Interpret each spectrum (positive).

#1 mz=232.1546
81.0704; 2%
84.0813; 1%
91.0547; 1%
123.1170; 2%
133.1012; 2%
151.1117; 1%
159.0998; 2%
168.1382; 100% [C10H18NO+ (CH2O2 + H2O lost)]
186.1488; 95% [C10H20NO2+ (CH2O2 lost)]
196.1331; 4%
214.1437; 8% [C11H20NO3+ (H2O lost)]
232.1540; 12% [C11H22NO4+ precursor]
Annotation: The ion is C11H22NO4+. Observed at 197 s.

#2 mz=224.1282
76.0400; 9% [C2H6NO2+]
84.0814; 2%
94.0657; 2%
98.0604; 1%
103.0546; 1%
110.0604; 7% [C6H8NO+]
120.0812; 1%
121.0651; 3% [C8H9O+]
122.0603; 26% [C7H8NO+]
138.0552; 1%
150.0549; 1%
162.0552; 1%
164.0707; 53% [C9H10NO2+ (C3H8O lost)]
178.0859; 2% [C10H12NO2+ (C2H6O lost)]
178.1216; 2%
180.1384; 1%
182.0813; 46% [C9H12NO3+ (C3H6 lost)]
188.0703; 1%
188.1069; 1%
206.0814; 5%
206.1176; 7% [C12H16NO2+ (H2O lost)]
224.1283; 100% [C12H18NO3+ precursor]
Annotation: The ion is C12H18NO3+. Observed at 198 s.

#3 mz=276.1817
109.0527; 1%
109.1015; 1%
127.0392; 1%
130.0652; 1%
184.0757; 1%
198.1489; 12% [C11H20NO2+ (C2H6O3 lost)]
216.1595; 100% [C11H22NO3+ (C2H4O2 lost)]
223.1328; 1%
258.1117; 2%
258.1702; 6% [C13H24NO4+ (H2O lost)]
276.1807; 46% [C13H26NO5+ precursor]
Annotation: C13H26NO5+; most likely C13H25NO5 as [M+H]+. No structure assigned. Observed at 191 s.

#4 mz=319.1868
82.0658; 5% [C5H8N+]
84.0815; 9% [C5H10N+]
86.0971; 5% [C5H12N+]
100.0762; 100% [C5H10NO+]
114.0917; 2%
116.0710; 2%
130.0865; 9% [C6H12NO2+]
132.1021; 6% [C6H14NO2+]
142.0865; 11% [C7H12NO2+]
144.1021; 7% [C7H14NO2+]
158.1178; 3%
160.0970; 87% [C7H14NO3+]
169.1337; 2%
170.0812; 4%
213.1633; 2%
215.1393; 3%
241.1596; 4%
255.1759; 3%
259.1710; 20%
273.1871; 4%
301.1252; 3%
301.1841; 11%
Annotation: The ion is C14H27N2O6+. Observed at 204 s.

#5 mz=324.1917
84.0814; 2%
86.0970; 3% [C5H12N+]
109.0765; 1%
110.0716; 1%
121.0763; 19% [C7H9N2+]
132.1020; 1%
135.0919; 1%
147.0918; 27% [C9H11N2+]
149.0710; 19% [C8H9N2O+]
149.1073; 3% [C9H13N2+]
165.1023; 52% [C9H13N2O+]
167.0815; 4% [C8H11N2O2+]
175.0868; 2%
211.0692; 3%
211.1077; 11% [C10H15N2O3+]
234.1601; 3% [C13H20N3O+ (C3H6O3 lost)]
236.1758; 2%
278.1507; 1%
278.1862; 3% [C15H24N3O2+ (CH2O2 lost)]
280.1657; 12% [C14H22N3O3+ (C2H4O lost)]
306.1810; 4% [C16H24N3O3+ (H2O lost)]
324.1915; 100% [C16H26N3O4+ precursor]
Annotation: C16H26N3O4+; most likely C16H25N3O4 as [M+H]+. No structure assigned. Observed at 186 s.

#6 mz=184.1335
81.0705; 1%
82.0658; 5% [C5H8N+]
84.0814; 3%
86.0607; 96% [C4H8NO+ (C6H10O lost)]
87.0446; 5% [C4H7O2+ (C6H11N lost)]
98.0606; 1%
100.0398; 6% [C4H6NO2+ (C6H12 lost)]
107.0859; 3%
110.0605; 3%
114.0553; 77% [C5H8NO2+ (C5H10 lost)]
116.0708; 1%
124.0760; 3%
124.1124; 19% [C8H14N+ (C2H4O2 lost)]
128.0709; 34% [C6H10NO2+ (C4H8 lost)]
138.0919; 2%
138.1096; 5%
141.1149; 1%
142.1228; 9% [C8H16NO+ (C2H2O lost)]
152.1071; 2%
166.0859; 2%
166.1228; 6% [C10H16NO+ (H2O lost)]
184.1334; 100% [C10H18NO2+ precursor]
Annotation: The ion is C10H18NO2+. Observed at 191 s.

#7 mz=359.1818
84.0814; 13% [C5H10N+]
86.0971; 12% [C5H12N+]
116.0710; 7% [C5H10NO2+]
126.0917; 3%
130.0865; 4% [C6H12NO2+]
132.1020; 3%
136.0759; 6% [C8H10NO+]
138.0551; 4%
138.0913; 4%
154.0863; 20% [C8H12NO2+]
164.0706; 5% [C9H10NO2+]
173.1288; 4%
182.0814; 89% [C9H12NO3+]
200.0919; 28% [C9H14NO4+]
210.0764; 5% [C10H12NO4+]
214.1075; 51% [C10H16NO4+]
228.0865; 5% [C10H14NO5+]
295.1656; 9% [C15H23N2O4+ (CH2O2 + H2O lost)]
313.1762; 32% [C15H25N2O5+ (CH2O2 lost)]
341.1711; 100% [C16H25N2O6+ (H2O lost)]
341.2033; 4%
359.1765; 18%
Annotation: Tentative composition C16H27N2O7+. Observed at 202 s.

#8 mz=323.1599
84.0815; 4% [C5H10N+]
86.0971; 3% [C5H12N+]
95.0860; 2% [C7H11+]
108.0450; 2% [C6H6NO+]
110.0718; 3%
116.0710; 2% [C5H10NO2+]
119.0860; 1% [C9H11+]
120.0811; 2% [C8H10N+]
123.0556; 17% [C6H7N2O+]
130.0867; 1% [C6H12NO2+]
136.0759; 1% [C8H10NO+]
162.0551; 12% [C9H8NO2+]
164.0708; 24% [C9H10NO2+]
189.0548; 5% [C11H9O3+]
192.1497; 3%
207.0654; 14% [C11H11O4+]
217.0497; 7%
277.1546; 8% [C15H21N2O3+ (CH2O2 lost)]
295.1770; 3%
305.1497; 30% [C16H21N2O4+ (H2O lost)]
306.1319; 1%
323.1609; 100% [C16H23N2O5+ precursor]
Annotation: Tentative composition C16H23N2O5+. Observed at 192 s.

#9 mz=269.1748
81.0720; 15%
93.0720; 16%
95.0876; 16%
105.0718; 11%
107.0875; 17%
109.1031; 14%
119.0874; 11%
133.1014; 19% [C10H13+]
135.0806; 22% [C9H11O+]
147.1169; 13% [C11H15+]
151.1119; 19% [C10H15O+]
173.1326; 22% [C13H17+ (C2H8O4 lost)]
175.1127; 14% [C12H15O+ (C3H10O3 lost)]
179.1067; 28% [C11H15O2+ (C4H10O2 lost)]
187.1482; 16% [C14H19+ (CH6O4 lost)]
191.1432; 27% [C13H19O+ (C2H6O3 lost)]
193.1224; 22% [C12H17O2+ (C3H8O2 lost)]
205.1587; 16% [C14H21O+ (CH2O2 + H2O lost)]
215.1431; 22% [C15H19O+ (3 H2O lost)]
233.1536; 54% [C15H21O2+ (2 H2O lost)]
251.1638; 35% [C15H23O3+ (H2O lost)]
269.1740; 100% [C15H25O4+ precursor]
Annotation: C15H25O4+; most likely C15H24O4 as [M+H]+. No structure assigned. Observed at 197 s.
Candidates for C15H24O4 [M+H]+, with the chance of each: 0.07 Deoxydihydro-artemisinin, CC1CCC2C(C)C(O)OC3OC4(C)CCC1C32O4; 0.03 CC1CCC2C(C)COC3OC4(C)CCC1C32OO4; 0.90 none of these

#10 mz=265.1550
81.0706; 3%
83.0863; 4% [C6H11+]
84.0815; 10% [C5H10N+]
86.0971; 6% [C5H12N+]
97.1018; 7% [C7H13+]
106.0293; 3%
116.0711; 14% [C5H10NO2+]
117.0746; 6%
118.0754; 4%
120.0812; 10% [C8H10N+]
121.0845; 5%
122.0883; 3%
123.0557; 100% [C6H7N2O+]
125.0965; 3%
150.1277; 3%
185.1370; 4%
187.1417; 3%
204.1756; 3%
219.0841; 3%
247.1474; 3%
248.1275; 3%
265.1550; 93% [C14H21N2O3+ precursor]
Annotation: C14H21N2O3+; most likely C14H20N2O3 as [M+H]+. No structure assigned. Observed at 190 s.

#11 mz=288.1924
86.0970; 19% [C5H12N+]
88.0399; 1%
118.0866; 1%
129.1024; 100% [C6H13N2O+]
132.1020; 14% [C6H14NO2+]
143.1180; 9% [C7H15N2O+]
156.0655; 1%
157.0972; 24% [C7H13N2O2+]
158.1175; 1%
159.1211; 1%
171.1128; 2%
174.0762; 5% [C7H12NO4+]
Annotation: C13H26N3O4+; most likely C13H25N3O4 as [M+H]+. No structure assigned. Class: Carboxylic acids and derivatives. Observed at 183 s.
Candidates for C13H25N3O4 [M+H]+, with the chance of each: 0.32 Gly-Val-Leu, CC(C)CC(NC(=O)C(NC(=O)CN)C(C)C)C(=O)O; 0.07 Gly-Val-Ile, CCC(C)C(NC(=O)C(NC(=O)CN)C(C)C)C(=O)O; 0.61 none of these

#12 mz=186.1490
81.0706; 9% [C6H9+]
84.0451; 14% [C4H6NO+]
84.0814; 8% [C5H10N+]
86.0971; 12% [C5H12N+]
91.0548; 5% [C7H7+ (C3H13NO2 lost)]
98.0606; 6% [C5H8NO+ (C5H12O lost)]
109.1016; 3%
116.0710; 31% [C5H10NO2+ (C5H10 lost)]
123.1172; 5% [C9H15+ (CH5NO2 lost)]
126.0552; 30%
133.1012; 5% [C10H13+ (2 H2O + NH3 lost)]
140.0706; 11%
140.1071; 16% [C8H14NO+ (C2H6O lost)]
140.1435; 5% [C9H18N+ (CH2O2 lost)]
144.0657; 9%
146.1650; 4%
151.1114; 3%
158.0815; 5%
168.0656; 4%
168.1021; 8%
168.1385; 100% [C10H18NO+ (H2O lost)]
186.1491; 34% [C10H20NO2+ precursor]
Annotation: The ion is C10H20NO2+. May be an in-source fragment. Observed at 199 s.

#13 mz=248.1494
76.0400; 29% [C2H6NO2+]
81.0706; 11% [C6H9+]
84.0814; 10% [C5H10N+]
95.0861; 46% [C7H11+]
109.1017; 11% [C8H13+]
128.0345; 9% [C5H6NO3+]
137.0962; 9% [C9H13O+]
142.1228; 93% [C8H16NO+]
146.0450; 37% [C5H8NO4+]
151.0754; 10% [C9H11O2+ (C2H11NO3 lost)]
159.1021; 12% [C8H15O3+ (C3H7NO2 lost)]
166.1228; 12% [C10H16NO+ (CH6O4 lost)]
170.1177; 60% [C9H16NO2+ (C2H6O3 lost)]
184.1333; 23% [C10H18NO2+ (CH2O2 + H2O lost)]
188.1283; 100% [C9H18NO3+ (C2H4O2 lost)]
194.1540; 9%
202.1438; 24% [C10H20NO3+ (CH2O2 lost)]
212.1286; 29% [C11H18NO3+ (2 H2O lost)]
212.1644; 34%
230.1389; 70% [C11H20NO4+ (H2O lost)]
230.1753; 65%
248.1490; 52% [C11H22NO5+ precursor]
Annotation: C11H22NO5+; most likely C11H21NO5 as [M+H]+. No structure assigned. Class: Carboxylic acids and derivatives. Observed at 185 s.
Candidates for C11H21NO5 [M+H]+, with the chance of each: 0.12 CCCCCC(O)C(CC(=O)O)NCC(=O)O (in silico); 0.03 CCCCC(O)CC(CC(=O)O)NCC(=O)O (in silico); 0.85 none of these

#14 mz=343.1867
83.0498; 22% [C5H7O+]
84.0814; 2%
86.0970; 5%
95.0609; 3%
111.0445; 100% [C6H7O2+]
113.0713; 9%
116.0709; 3%
124.0760; 2%
132.1021; 3%
148.1121; 1%
150.0550; 1% [C8H8NO2+]
187.1442; 3% [C9H19N2O2+]
197.1287; 1% [C10H17N2O2+]
200.1477; 1%
200.1839; 1%
215.1393; 2% [C10H19N2O3+]
233.1496; 8% [C10H21N2O4+]
256.1739; 1%
325.1765; 5% [C16H25N2O5+ (H2O lost)]
Annotation: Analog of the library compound (CC(C)C(NC(=O)CNCc1ccc(CO)o1)C(=O)O); mass difference +58.0419, +C3H6O. Formula C16H26N2O6, [M+H]+. The link is tentative. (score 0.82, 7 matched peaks). Observed at 204 s.

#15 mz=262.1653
81.0705; 2%
84.0450; 2%
88.0399; 8% [C3H6NO2+]
107.0495; 1%
121.1014; 3%
130.0500; 2%
138.1278; 3%
145.1012; 2%
149.0962; 2%
163.1118; 3%
166.1227; 11% [C10H16NO+ (C2H8O4 lost)]
173.0963; 2%
182.1541; 16% [C11H20NO+ (CH4O4 lost)]
184.1333; 100% [C10H18NO2+ (C2H6O3 lost)]
191.1066; 4%
202.1438; 9% [C10H20NO3+ (C2H4O2 lost)]
208.1332; 6% [C12H18NO2+ (3 H2O lost)]
209.1171; 2%
226.1438; 24% [C12H20NO3+ (2 H2O lost)]
234.1240; 2%
244.1544; 6% [C12H22NO4+ (H2O lost)]
262.1650; 49% [C12H24NO5+ precursor]
Annotation: The ion is C12H24NO5+. Observed at 190 s.

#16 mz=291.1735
84.0814; 35% [C5H10N+]
86.0971; 1% [C5H12N+]
98.0969; 6% [C6H12N+]
132.0843; 100% [C6H14NS+]
198.1126; 1% [C10H16NO3+ (C3H11NS lost)]
215.1390; 2% [C10H19N2O3+ (C3H8S lost)]
245.1651; 3%
291.1724; 27% [C13H27N2O3S+ precursor]
Annotation: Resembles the [M+H]+ spectrum of Met-Leu (CSCCC(N)C(=O)NC(CC(C)C)C(=O)O, m/z 263.1424); the precursor differs by +C2H4. Ion C13H27N2O3S+, neutral C13H26N2O3S. Treat the relationship as a lead only. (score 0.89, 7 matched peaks). Observed at 189 s.

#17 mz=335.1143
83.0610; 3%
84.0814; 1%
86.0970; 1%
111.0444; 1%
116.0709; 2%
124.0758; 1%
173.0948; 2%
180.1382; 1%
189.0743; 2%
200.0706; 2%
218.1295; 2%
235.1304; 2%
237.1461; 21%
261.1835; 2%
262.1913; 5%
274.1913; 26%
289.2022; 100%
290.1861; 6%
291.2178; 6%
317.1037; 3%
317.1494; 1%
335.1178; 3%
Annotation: No annotation. Observed at 194 s.

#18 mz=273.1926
82.0657; 1%
84.0814; 5% [C5H10N+]
86.0971; 12% [C5H12N+]
100.0762; 13% [C5H10NO+]
101.0603; 3%
114.0919; 2%
116.0710; 2%
128.1074; 1%
129.1024; 1%
130.0866; 1%
132.1021; 3% [C6H14NO2+]
142.0976; 7% [C6H12N3O+]
160.1082; 71% [C6H14N3O2+]
167.1544; 4% [C10H19N2+]
168.1384; 21% [C10H18NO+]
210.1605; 3% [C11H20N3O+ (CH5NO2 lost)]
211.1443; 2%
213.1599; 10% [C11H21N2O2+ (CH4N2O lost)]
214.1439; 56% [C11H20NO3+ (CH5N3 lost)]
255.1785; 1%
256.1656; 5% [C12H22N3O3+ (NH3 lost)]
273.1921; 100% [C12H25N4O3+ precursor]
Annotation: C12H25N4O3+; most likely C12H24N4O3 as [M+H]+. No structure assigned. Observed at 185 s.
Candidates for C12H24N4O3 [M+H]+, with the chance of each: 0.18 CCC(C)C(NC(=O)CCCCNC(=N)N)C(=O)O (in silico); 0.04 CC(C)CC(NC(=O)CCCCNC(=N)N)C(=O)O (in silico); 0.78 none of these

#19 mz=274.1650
81.0705; 3%
84.0814; 3%
86.0607; 8% [C4H8NO+]
88.0399; 7% [C3H6NO2+]
103.0546; 4%
107.0496; 3%
108.0448; 3%
126.0552; 6% [C6H8NO2+]
131.0493; 4% [C9H7O+]
164.1434; 3%
182.1178; 3%
182.1540; 2%
192.1383; 6% [C12H18NO+ (CH6O4 lost)]
196.1331; 2%
210.1490; 70% [C12H20NO2+ (CH2O2 + H2O lost)]
214.1438; 2%
228.1227; 4%
228.1595; 100% [C12H22NO3+ (CH2O2 lost)]
238.1438; 5% [C13H20NO3+ (2 H2O lost)]
256.1544; 12% [C13H22NO4+ (H2O lost)]
256.1907; 4%
274.1652; 57% [C13H24NO5+ precursor]
Annotation: C13H24NO5+; most likely C13H23NO5 as [M+H]+. No structure assigned. Class: Carboxylic acids and derivatives. Observed at 195 s.

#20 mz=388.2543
84.0814; 2%
86.0971; 2%
87.0447; 4%
89.0603; 100% [C4H9O2+ (*CCOCCO)]
116.0710; 3%
131.0704; 2%
133.0862; 68% [C6H13O3+ (*CCOCCOCCO)]
177.1123; 23% [C8H17O4+ (*CCOCCOCCOCCO)]
221.1386; 3%
228.1593; 2%
239.1492; 2%
283.1751; 3%
324.1557; 1%
327.2014; 3%
344.2561; 1%
371.2278; 31% [C16H35O9+ (NH3 lost)]
Annotation: [M+NH4]+ of C16H34O9: Octaethylene glycol, OCCOCCOCCOCCOCCOCCOCCOCCO. Class: Organooxygen compounds. Observed at 202 s.
Candidates for C16H34O9 [M+NH4]+, with the chance of each: 0.91 Octaethylene glycol, OCCOCCOCCOCCOCCOCCOCCOCCO; 0.09 none of these

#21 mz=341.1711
84.0814; 1%
85.0290; 2%
86.0970; 9% [C5H12N+]
102.0554; 7% [C4H8NO2+]
108.0448; 31% [C6H6NO+]
112.0760; 1%
114.0916; 1%
122.0603; 7% [C7H8NO+]
124.0394; 1%
126.0552; 46% [C6H8NO2+]
130.0864; 2%
132.1021; 1%
138.0551; 12% [C7H8NO2+]
148.0393; 1%
166.0499; 35% [C8H8NO3+]
170.1176; 8% [C9H16NO2+]
251.1390; 10% [C13H19N2O3+ (C3H6O3 lost)]
277.1548; 1%
295.1658; 1%
297.1445; 53% [C14H21N2O5+ (C2H4O lost)]
323.1604; 2%
341.1708; 100% [C16H25N2O6+ precursor]
Annotation: Tentative composition C16H25N2O6+. May be an in-source fragment. Observed at 187 s.

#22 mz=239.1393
107.0608; 8% [C6H7N2+]
175.1230; 35% [C11H15N2+ (CH2O2 + H2O lost)]
221.1284; 100% [C12H17N2O2+ (H2O lost)]
239.1390; 24% [C12H19N2O3+ precursor]
Annotation: C12H19N2O3+; most likely C12H18N2O3 as [M+H]+. No structure assigned. Class: Carboxylic acids and derivatives. Observed at 187 s.

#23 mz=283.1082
96.0449; 9% [C5H6NO+]
118.0654; 6% [C8H8N+]
137.1325; 1%
144.0809; 10% [C10H10N+]
146.0601; 53% [C9H8NO+]
170.0600; 3%
188.0706; 100% [C11H10NO2+ (C5H5NO lost)]
221.1509; 1%
265.1049; 6%
Annotation: The ion is C16H15N2O3+. Observed at 197 s.
Candidates for C16H15N2O3 [M]+, with the chance of each: 0.23 O=C(O)C(Cc1c[nH]c2ccccc12)[n+]1cccc(O)c1 (in silico); 0.77 none of these

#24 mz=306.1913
81.0705; 1%
88.0763; 1%
114.0553; 4% [C5H8NO2+]
121.1016; 2%
132.0657; 13% [C5H10NO3+]
138.1279; 1%
161.1075; 3%
163.1114; 1%
163.1232; 4%
182.1541; 2%
191.1068; 2%
208.1697; 1%
210.1490; 27% [C12H20NO2+ (C2H8O4 lost)]
226.1803; 5% [C13H24NO2+ (CH4O4 lost)]
228.1596; 54% [C12H22NO3+ (C2H6O3 lost)]
234.1488; 1%
244.1909; 5% [C13H26NO3+ (CH2O3 lost)]
246.1701; 64% [C12H24NO4+ (C2H4O2 lost)]
252.1595; 22% [C14H22NO3+ (3 H2O lost)]
270.1700; 14% [C14H24NO4+ (2 H2O lost)]
288.1806; 12% [C14H26NO5+ (H2O lost)]
306.1912; 100% [C14H28NO6+ precursor]
Annotation: C14H28NO6+; most likely C14H27NO6 as [M+H]+. No structure assigned. Observed at 193 s.

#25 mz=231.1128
80.0502; 18%
84.0814; 2%
86.0971; 3%
102.0555; 2% [C4H8NO2+]
105.0704; 6%
106.0737; 7%
130.0654; 17% [C9H8N+]
134.0602; 4%
143.0731; 3%
144.0810; 7% [C10H10N+ (C3H5NO2 lost)]
146.0602; 11% [C9H8NO+ (C4H7NO lost)]
152.0707; 27%
154.0652; 7% [C11H8N+ (C2H7NO2 lost)]
157.0887; 3%
158.0966; 100% [C11H12N+ (C2H3NO2 lost)]
168.0809; 19% [C12H10N+ (CH5NO2 lost)]
170.0966; 2% [C12H12N+ (CH3NO2 lost)]
185.1093; 2%
188.0708; 30% [C11H10NO2+ (C2H5N lost)]
213.1009; 2%
214.0864; 32% [C13H12NO2+ (NH3 lost)]
231.1131; 39% [C13H15N2O2+ precursor]
Annotation: Formula C13H14N2O2, ion [M+H]+. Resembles Tetrahydroharman-3-carboxylic acid (CC1NC(C(=O)O)Cc2c1[nH]c1ccccc21) but not peak for peak; possibly an isomer. Compound class: Alkaloids and derivatives / Harmala alkaloids. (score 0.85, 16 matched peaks). Observed at 194 s.

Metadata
Organism or sample type: Mus musculus
Acquired on: Q Exactive
Preparation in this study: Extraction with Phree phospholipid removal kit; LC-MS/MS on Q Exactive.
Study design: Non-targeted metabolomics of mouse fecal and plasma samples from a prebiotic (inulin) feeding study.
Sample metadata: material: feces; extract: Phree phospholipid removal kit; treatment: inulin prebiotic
Project: Plasma and Fecal Samples
Accession: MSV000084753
